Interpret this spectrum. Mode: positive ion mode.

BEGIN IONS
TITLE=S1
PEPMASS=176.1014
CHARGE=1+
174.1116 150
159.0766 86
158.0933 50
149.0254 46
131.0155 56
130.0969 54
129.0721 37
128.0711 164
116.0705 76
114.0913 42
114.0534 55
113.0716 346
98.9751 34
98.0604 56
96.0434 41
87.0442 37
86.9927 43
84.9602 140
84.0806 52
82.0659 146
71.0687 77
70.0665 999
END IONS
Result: [M+H]+ of C6H13N3O3. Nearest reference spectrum Citrulline, NC(=O)NCCCC(N)C(=O)O; the fit is partial, so an isomer is as likely. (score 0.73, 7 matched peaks). Retention 0.3 min.
Peaks: 159.0766 = C6H11N2O3+ (NH3 lost); 116.0705 = C5H10NO2+ (CH4N2O lost); 114.0534 = C5H8NO2+ (CH6N2O lost); 113.0716 = C5H9N2O+ (CH5NO2 lost); 96.0434 = C5H6NO+ (CH8N2O2 lost); 70.0665 = C4H8N+

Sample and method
Source: Mus musculus
Instrument: maXis
Study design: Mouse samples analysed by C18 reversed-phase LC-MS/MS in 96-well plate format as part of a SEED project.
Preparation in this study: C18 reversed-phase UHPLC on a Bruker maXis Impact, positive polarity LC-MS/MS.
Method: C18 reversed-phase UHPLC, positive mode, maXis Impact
Dataset: SEED - select analysis files
Keywords: SEED
